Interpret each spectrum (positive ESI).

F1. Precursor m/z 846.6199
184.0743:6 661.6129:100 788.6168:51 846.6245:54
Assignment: [M+H]+ of PS 40:1, C46H88NO10P (rule-based lipid annotation). Retention time: 7.4 min.
Peak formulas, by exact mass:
  846.6245 = precursor
  788.6168 = C44H87NO8P+ loss of C2H2O2
  661.6129 = C43H81O4+

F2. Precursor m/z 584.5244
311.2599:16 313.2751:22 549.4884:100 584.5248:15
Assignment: diacylglycerol; DG 16:0_16:1; C35H66O5; [M+NH4]+. Chain lengths come from the fragments; sn-positions and double-bond positions are open. Retention time: 7.5 min.
Peak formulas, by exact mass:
  584.5248 = precursor
  549.4884 = C35H65O4+ loss of H2O + NH3
  313.2751 = C19H37O3+
  311.2599 = C19H35O3+

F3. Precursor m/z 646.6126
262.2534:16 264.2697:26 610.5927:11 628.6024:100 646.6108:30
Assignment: Likely formula C42H79NO3 ([M+H]+, ion C42H80NO3+). Likely class: Sphingolipids. Retention time: 7.5 min.
Peak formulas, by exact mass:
  646.6108 = precursor
  628.6024 = C42H78NO2+ loss of H2O
  610.5927 = C42H76NO+ loss of 2 H2O
  264.2697 = C18H34N+
  262.2534 = C18H32N+

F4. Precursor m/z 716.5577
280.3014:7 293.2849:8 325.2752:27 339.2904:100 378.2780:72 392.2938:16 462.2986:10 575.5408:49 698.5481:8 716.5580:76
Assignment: Likely formula C40H78NO7P ([M+H]+, ion C40H79NO7P+). Likely class: Glycerophospholipids. Retention time: 7.5 min.
Peak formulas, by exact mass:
  716.5580 = precursor
  698.5481 = C40H77NO6P+ loss of H2O
  575.5408 = C38H71O3+
  462.2986 = C23H45NO6P+
  339.2904 = C21H39O3+
  325.2752 = C20H37O3+
  293.2849 = C20H37O+
  280.3014 = C19H38N+

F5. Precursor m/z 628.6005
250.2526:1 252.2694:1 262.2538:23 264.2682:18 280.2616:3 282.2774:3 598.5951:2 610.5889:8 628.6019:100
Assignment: Composition C42H78NO2+; not identified further. Likely class: Sphingolipids. Retention time: 7.5 min.
Peak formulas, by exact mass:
  628.6019 = precursor
  598.5951 = C41H76NO+ loss of CH2O
  264.2682 = C18H34N+
  262.2538 = C18H32N+
  252.2694 = C17H34N+
  250.2526 = C17H32N+

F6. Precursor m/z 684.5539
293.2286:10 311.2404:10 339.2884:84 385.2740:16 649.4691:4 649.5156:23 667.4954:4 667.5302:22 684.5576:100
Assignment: [M+NH4]+ of DG 18:1_22:6, C43H70O5 (rule-based lipid annotation). Retention time: 7.5 min.
Peak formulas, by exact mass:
  684.5576 = precursor
  667.5302 = C43H71O5+ loss of NH3
  385.2740 = C25H37O3+
  339.2884 = C21H39O3+
  293.2286 = C22H29+

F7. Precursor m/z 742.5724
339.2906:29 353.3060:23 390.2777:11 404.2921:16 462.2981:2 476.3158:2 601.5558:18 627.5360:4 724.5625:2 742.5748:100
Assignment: Likely formula C42H80NO7P ([M+H]+, ion C42H81NO7P+). Likely class: Glycerophospholipids. Retention time: 7.6 min.
Peak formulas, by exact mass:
  742.5748 = precursor
  724.5625 = C42H79NO6P+ loss of H2O
  627.5360 = C41H71O4+
  601.5558 = C40H73O3+
  476.3158 = C24H47NO6P+
  462.2981 = C23H45NO6P+
  404.2921 = C21H43NO4P+
  390.2777 = C20H41NO4P+
  353.3060 = C22H41O3+
  339.2906 = C21H39O3+

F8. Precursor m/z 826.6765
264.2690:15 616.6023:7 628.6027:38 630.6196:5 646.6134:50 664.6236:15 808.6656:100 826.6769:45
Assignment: Likely formula C48H91NO9 ([M+H]+, ion C48H92NO9+). Retention time: 7.6 min.
Peak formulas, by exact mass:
  826.6769 = precursor
  808.6656 = C48H90NO8+ loss of H2O
  664.6236 = C42H82NO4+
  646.6134 = C42H80NO3+
  630.6196 = C42H80NO2+
  628.6027 = C42H78NO2+
  616.6023 = C41H78NO2+
  264.2690 = C18H34N+

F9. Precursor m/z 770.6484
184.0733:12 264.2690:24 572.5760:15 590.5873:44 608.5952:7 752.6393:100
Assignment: Likely formula C45H87NO8 ([M+H]+, ion C45H88NO8+). Likely class: Sphingolipids. Retention time: 7.6 min.
Peak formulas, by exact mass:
  752.6393 = C45H86NO7+ loss of H2O
  590.5873 = C39H76NO2+
  572.5760 = C39H74NO+
  264.2690 = C18H34N+
  184.0733 = C9H12O4+•

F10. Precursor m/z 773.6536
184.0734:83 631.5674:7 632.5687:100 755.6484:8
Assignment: Level 3: SM 39:1;O2 | C44H89N2O6P | [M+H]+. Retention time: 7.6 min.
Peak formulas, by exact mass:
  755.6484 = C44H88N2O5P+ loss of H2O
  184.0734 = C5H15NO4P+

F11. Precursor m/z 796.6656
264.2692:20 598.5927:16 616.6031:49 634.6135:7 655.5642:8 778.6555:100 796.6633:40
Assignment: Likely formula C47H89NO8 ([M+H]+, ion C47H90NO8+). Likely class: Sphingolipids. Retention time: 7.6 min.
Peak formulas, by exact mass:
  796.6633 = precursor
  778.6555 = C47H88NO7+ loss of H2O
  634.6135 = C41H80NO3+
  616.6031 = C41H78NO2+
  598.5927 = C41H76NO+
  264.2692 = C18H34N+

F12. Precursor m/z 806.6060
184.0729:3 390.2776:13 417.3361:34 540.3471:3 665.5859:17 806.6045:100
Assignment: Composition C47H85NO7P+; not identified further. Likely class: Glycerophospholipids. Retention time: 7.6 min.
Peak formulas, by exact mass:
  806.6045 = precursor
  540.3471 = C29H51NO6P+
  417.3361 = C27H45O3+
  390.2776 = C20H41NO4P+
  184.0729 = C5H15NO4P+

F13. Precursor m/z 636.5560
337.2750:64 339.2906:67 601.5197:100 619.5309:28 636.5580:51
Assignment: Head-group and chain ions give diacylglycerol: DG 18:1_18:2, C39H70O5, [M+NH4]+. Retention time: 7.6 min.
Peak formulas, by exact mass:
  636.5580 = precursor
  619.5309 = C39H71O5+ loss of NH3
  601.5197 = C39H69O4+ loss of H2O + NH3
  339.2906 = C21H39O3+
  337.2750 = C21H37O3+

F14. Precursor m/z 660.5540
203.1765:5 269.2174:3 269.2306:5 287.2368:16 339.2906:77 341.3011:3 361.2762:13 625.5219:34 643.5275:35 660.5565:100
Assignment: Level 3: DG 18:1_20:4 | C41H70O5 | [M+NH4]+. Double-bond positions are not determined. Retention time: 7.6 min.
Peak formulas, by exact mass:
  660.5565 = precursor
  643.5275 = C41H71O5+ loss of NH3
  625.5219 = C41H69O4+ loss of H2O + NH3
  361.2762 = C23H37O3+
  339.2906 = C21H39O3+
  287.2368 = C20H31O+

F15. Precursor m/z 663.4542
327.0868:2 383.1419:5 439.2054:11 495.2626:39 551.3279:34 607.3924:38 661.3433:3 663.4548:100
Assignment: C42H63O4P, seen as [M+H]+. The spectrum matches Tris(2,4-di-tert-butylphenyl)phosphate, C(C)(C)(C)c1cc(C(C)(C)C)ccc1OP(=O)(Oc1ccc(C(C)(C)C)cc1C(C)(C)C)Oc1ccc(C(C)(C)C)cc1C(C)(C)C (MSI level 2). Class: Organic acids and derivatives > Organic phosphoric acids and derivatives. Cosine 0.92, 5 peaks. Retention time: 7.6 min.
Peak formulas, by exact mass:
  663.4548 = precursor
  607.3924 = C38H56O4P+ loss of C4H8
  551.3279 = C34H48O4P+
  439.2054 = C26H32O4P+
  383.1419 = C22H24O4P+

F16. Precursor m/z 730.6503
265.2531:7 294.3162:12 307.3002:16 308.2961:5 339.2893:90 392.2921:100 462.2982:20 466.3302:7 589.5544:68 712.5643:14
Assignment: Unassigned. Retention time: 7.7 min.

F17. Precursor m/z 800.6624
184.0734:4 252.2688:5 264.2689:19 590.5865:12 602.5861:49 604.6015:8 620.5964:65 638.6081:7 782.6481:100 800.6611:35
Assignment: Likely formula C46H89NO9 ([M+H]+, ion C46H90NO9+). Likely class: Fatty Acyls. Retention time: 7.7 min.
Peak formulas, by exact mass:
  800.6611 = precursor
  782.6481 = C46H88NO8+ loss of H2O
  638.6081 = C40H80NO4+
  620.5964 = C40H78NO3+
  604.6015 = C40H78NO2+
  602.5861 = C40H76NO2+
  590.5865 = C39H76NO2+
  264.2689 = C18H34N+
  252.2688 = C17H34N+

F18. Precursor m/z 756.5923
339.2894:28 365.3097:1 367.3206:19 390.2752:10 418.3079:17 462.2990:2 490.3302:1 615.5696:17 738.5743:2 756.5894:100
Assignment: Likely formula C43H82NO7P ([M+H]+, ion C43H83NO7P+). Likely class: Glycerophospholipids. Retention time: 7.7 min.
Peak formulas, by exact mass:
  756.5894 = precursor
  615.5696 = C41H75O3+
  490.3302 = C25H49NO6P+
  462.2990 = C23H45NO6P+
  418.3079 = C22H45NO4P+
  390.2752 = C24H38O4+•
  367.3206 = C23H43O3+
  339.2894 = C21H39O3+

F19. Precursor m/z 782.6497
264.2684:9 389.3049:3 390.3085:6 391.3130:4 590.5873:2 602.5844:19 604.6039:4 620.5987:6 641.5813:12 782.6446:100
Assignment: Head-group and chain ions give hexosylceramide: HexCer 18:1;O2/22:1, C46H87NO8, [M+H]+. Co-elutes with F17, which gives this ion as a fragment: possibly formed in the source. Retention time: 7.7 min.
Peak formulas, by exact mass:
  782.6446 = precursor
  620.5987 = C40H78NO3+
  604.6039 = C40H78NO2+
  602.5844 = C44H74+•
  590.5873 = C39H76NO2+
  389.3049 = C25H41O3+
  264.2684 = C18H34N+

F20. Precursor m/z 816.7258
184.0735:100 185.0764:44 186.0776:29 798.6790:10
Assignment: No confident match or formula. Retention time: 7.7 min.

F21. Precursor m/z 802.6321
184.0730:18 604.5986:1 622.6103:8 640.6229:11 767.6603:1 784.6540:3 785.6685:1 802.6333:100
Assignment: Level 3: PC 37:1 | C45H88NO8P | [M+H]+. Retention time: 7.8 min.
Peak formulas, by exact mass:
  802.6333 = precursor
  640.6229 = C40H82NO4+
  184.0730 = C5H15NO4P+

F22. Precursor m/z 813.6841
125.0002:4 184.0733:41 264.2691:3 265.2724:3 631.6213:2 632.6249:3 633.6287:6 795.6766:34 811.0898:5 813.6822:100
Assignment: Fragments are those of a sphingomyelin. Mass fits SM 42:2;O2, C47H93N2O6P, as [M+H]+. Retention time: 7.8 min.
Peak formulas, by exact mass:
  813.6822 = precursor
  795.6766 = C47H92N2O5P+ loss of H2O
  633.6287 = C41H81N2O2+
  264.2691 = C18H34N+
  184.0733 = C5H15NO4P+
  125.0002 = C2H6O4P+

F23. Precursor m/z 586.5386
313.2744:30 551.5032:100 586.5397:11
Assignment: Lipid: DG 16:0_16:0 (C35H68O5, [M+NH4]+). Retention time: 7.9 min.
Peak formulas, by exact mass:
  586.5397 = precursor
  551.5032 = C35H67O4+ loss of H2O + NH3
  313.2744 = C19H37O3+

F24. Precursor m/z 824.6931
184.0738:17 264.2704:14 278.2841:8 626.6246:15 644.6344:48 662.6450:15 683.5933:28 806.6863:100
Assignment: Lipid HexCer 43:2;O2 (C49H93NO8, [M+H]+); chains and positions are not fixed. Retention time: 7.9 min.
Peak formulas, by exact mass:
  806.6863 = C49H92NO7+ loss of H2O
  662.6450 = C43H84NO3+
  644.6344 = C43H82NO2+
  626.6246 = C43H80NO+
  278.2841 = C19H36N+
  264.2704 = C18H34N+
  184.0738 = C9H12O4+•

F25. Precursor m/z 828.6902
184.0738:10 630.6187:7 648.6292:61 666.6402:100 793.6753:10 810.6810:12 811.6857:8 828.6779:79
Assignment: Likely formula C48H93NO9 ([M+H]+, ion C48H94NO9+). Likely class: Sphingolipids. Retention time: 7.9 min.
Peak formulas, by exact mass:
  810.6810 = C48H92NO8+ loss of H2O
  666.6402 = C42H84NO4+
  648.6292 = C42H82NO3+
  630.6187 = C42H80NO2+
  184.0738 = C9H12O4+•

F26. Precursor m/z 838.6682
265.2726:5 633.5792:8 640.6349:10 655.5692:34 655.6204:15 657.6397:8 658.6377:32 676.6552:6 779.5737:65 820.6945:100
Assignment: Unknown. Retention time: 7.9 min.

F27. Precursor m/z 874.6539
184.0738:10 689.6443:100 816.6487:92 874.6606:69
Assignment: Likely formula C48H92NO10P ([M+H]+, ion C48H93NO10P+). Likely class: Glycerophospholipids. Retention time: 8.0 min.
Peak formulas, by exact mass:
  874.6606 = precursor
  816.6487 = C46H91NO8P+ loss of C2H2O2
  689.6443 = C45H85O4+
  184.0738 = C5H15NO4P+

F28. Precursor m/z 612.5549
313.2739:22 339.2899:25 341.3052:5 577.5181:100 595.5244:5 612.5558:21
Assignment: Fragments are those of a diacylglycerol. Mass fits DG 16:0_18:1, C37H70O5, as [M+NH4]+. Retention time: 8.0 min.
Peak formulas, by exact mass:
  612.5558 = precursor
  577.5181 = C37H69O4+ loss of H2O + NH3
  341.3052 = C21H41O3+
  339.2899 = C21H39O3+
  313.2739 = C19H37O3+

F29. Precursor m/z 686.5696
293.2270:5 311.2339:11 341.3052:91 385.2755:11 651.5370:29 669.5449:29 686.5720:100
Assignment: [M+NH4]+ of DG 18:0_22:6, C43H72O5 (rule-based lipid annotation). Retention time: 8.0 min.
Peak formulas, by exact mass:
  686.5720 = precursor
  669.5449 = C43H73O5+ loss of NH3
  651.5370 = C43H71O4+ loss of H2O + NH3
  385.2755 = C25H37O3+
  341.3052 = C21H41O3+
  293.2270 = C22H29+

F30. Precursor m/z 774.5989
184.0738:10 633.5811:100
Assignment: Composition C43H85NO8P+; not identified further. Likely class: Glycerophospholipids. Retention time: 8.0 min.
Peak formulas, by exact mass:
  633.5811 = C41H77O4+
  184.0738 = C5H15NO4P+

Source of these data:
Organism: Mus musculus
Material: sciatic nerve
Genotype: db/m
Health: control
Enos background: +/+
Title: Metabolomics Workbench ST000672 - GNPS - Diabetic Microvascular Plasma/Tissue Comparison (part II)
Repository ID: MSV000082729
